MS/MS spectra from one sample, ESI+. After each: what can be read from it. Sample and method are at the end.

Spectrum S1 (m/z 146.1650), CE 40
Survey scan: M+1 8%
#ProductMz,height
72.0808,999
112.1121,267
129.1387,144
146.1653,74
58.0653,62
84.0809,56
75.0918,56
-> Fragment formulas: 129.1387 C7H17N2+, 72.0808 C4H10N+. [M+H]+, C7H19N3, NCCCNCCCCN, spermidine [level 2]. Compound class: Organic nitrogen compounds / Organonitrogen compounds. Retention time: 23.4 min.

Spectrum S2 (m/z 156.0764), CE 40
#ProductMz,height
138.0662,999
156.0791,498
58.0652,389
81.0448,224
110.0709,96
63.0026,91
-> Fragments: 138.0662 C6H8N3O+, 110.0709 C5H8N3+, 81.0448 C4H5N2+, 58.0652 C3H8N+. Likely formula C6H9N3O2 ([M+H]+, ion C6H10N3O2+). Retention time: 23.2 min.

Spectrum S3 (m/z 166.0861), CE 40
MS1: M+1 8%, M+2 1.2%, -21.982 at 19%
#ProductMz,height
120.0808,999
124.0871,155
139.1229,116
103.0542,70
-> Fragments: 120.0808 C8H10N+, 103.0542 C8H7+. C9H11NO2, seen as [M+H]+; assigned to Phenylalanine, NC(Cc1ccccc1)C(=O)O. Class: Carboxylic acids and derivatives. Retention time: 23.3 min.
Structure candidates for C9H11NO2 [M+H]+, most likely first: Phenylalanine, NC(Cc1ccccc1)C(=O)O 0.92; not listed 0.08

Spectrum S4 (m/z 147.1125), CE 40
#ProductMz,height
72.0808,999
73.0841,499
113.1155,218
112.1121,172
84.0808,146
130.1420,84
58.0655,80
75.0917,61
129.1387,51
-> Fragment formulas: 84.0808 C5H10N+, 75.0917 C3H11N2+, 72.0808 C4H10N+, 58.0655 C3H8N+. Composition C6H15N2O2+; not identified further. Retention time: 23.5 min.

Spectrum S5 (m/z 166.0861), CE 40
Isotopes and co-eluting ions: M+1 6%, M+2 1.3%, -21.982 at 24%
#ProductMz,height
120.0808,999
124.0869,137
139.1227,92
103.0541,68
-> Assigned ions: 120.0808 C8H10N+, 103.0541 C8H7+. C9H11NO2, seen as [M+H]+; assigned to Phenylalanine, NC(Cc1ccccc1)C(=O)O. Class: Carboxylic acids and derivatives. Retention time: 23.5 min.
Structure candidates for C9H11NO2 [M+H]+, most likely first: Phenylalanine, NC(Cc1ccccc1)C(=O)O 0.93; not listed 0.07

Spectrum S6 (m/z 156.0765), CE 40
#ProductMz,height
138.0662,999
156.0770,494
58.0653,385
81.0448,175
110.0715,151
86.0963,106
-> Peaks explained: 138.0662 C6H8N3O+, 81.0448 C4H5N2+, 58.0653 C3H8N+. Likely formula C6H9N3O2 ([M+H]+, ion C6H10N3O2+). Retention time: 23.4 min.

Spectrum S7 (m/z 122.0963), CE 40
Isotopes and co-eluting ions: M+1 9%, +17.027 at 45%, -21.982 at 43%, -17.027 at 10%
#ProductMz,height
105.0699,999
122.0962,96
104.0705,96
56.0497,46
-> Peaks explained: 105.0699 C8H9+, 56.0497 C3H6N+. Composition C8H12N+; not identified further. Class: Benzene and substituted derivatives. Retention time: 23.3 min.

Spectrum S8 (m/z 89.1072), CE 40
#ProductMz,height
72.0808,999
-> Likely formula C4H12N2 ([M+H]+, ion C4H13N2+). Class: Organonitrogen compounds. Retention time: 23.6 min.
Structure candidates for C4H12N2 [M+H]+, most likely first: Putrescine, NCCCCN 0.15; 1,1-Dimethylethylenediamine, CN(C)CCN 0.08; not listed 0.77

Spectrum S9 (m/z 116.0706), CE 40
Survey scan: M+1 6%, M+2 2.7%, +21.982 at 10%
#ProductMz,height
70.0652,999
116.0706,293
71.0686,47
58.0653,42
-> Assigned ions: 70.0652 C4H8N+, 58.0653 C3H8N+. C5H9NO2, seen as [M+H]+; assigned to Proline, O=C(O)C1CCCN1. Class: Carboxylic acids and derivatives. Retention time: 23.4 min.
Structure candidates for C5H9NO2 [M+H]+, most likely first: Proline, O=C(O)C1CCCN1 0.92; not listed 0.08

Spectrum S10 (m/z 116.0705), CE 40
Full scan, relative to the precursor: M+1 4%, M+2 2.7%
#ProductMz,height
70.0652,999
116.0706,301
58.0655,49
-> Fragments: 70.0652 C4H8N+, 58.0655 C3H8N+. C5H9NO2, seen as [M+H]+; assigned to Proline, O=C(O)C1CCCN1. Class: Carboxylic acids and derivatives. Retention time: 23.2 min.
Structure candidates for C5H9NO2 [M+H]+, most likely first: Proline, O=C(O)C1CCCN1 0.91; not listed 0.09

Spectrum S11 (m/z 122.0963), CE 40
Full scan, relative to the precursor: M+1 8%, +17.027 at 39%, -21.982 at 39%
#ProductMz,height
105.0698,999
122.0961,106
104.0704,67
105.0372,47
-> Composition C8H12N+; not identified further. Class: Benzene and substituted derivatives. Retention time: 23.5 min.

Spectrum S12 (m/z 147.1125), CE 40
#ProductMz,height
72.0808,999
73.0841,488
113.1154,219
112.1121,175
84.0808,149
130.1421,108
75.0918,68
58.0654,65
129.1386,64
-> Main product ions: 84.0808 C5H10N+, 75.0918 C3H11N2+, 72.0808 C4H10N+, 58.0654 C3H8N+. Composition C6H15N2O2+; not identified further. Retention time: 23.3 min.

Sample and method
Organism or sample type: Mus musculus
Acquired on: Thermo Q Exactive Orbitrap
Preparation in this study: T cells washed with saline, extracted in 80% methanol with three freeze-thaw cycles, overnight at -20 C; supernatant analysed by HILIC (XBridge Amide) LC-MS/MS on Q Exactive Orbitrap, polarity switching.
This injection: material: T cells; extract: 80% methanol; chromatography: HILIC; XBridge Amide (100 x 4.6mm,3.5um)
Repository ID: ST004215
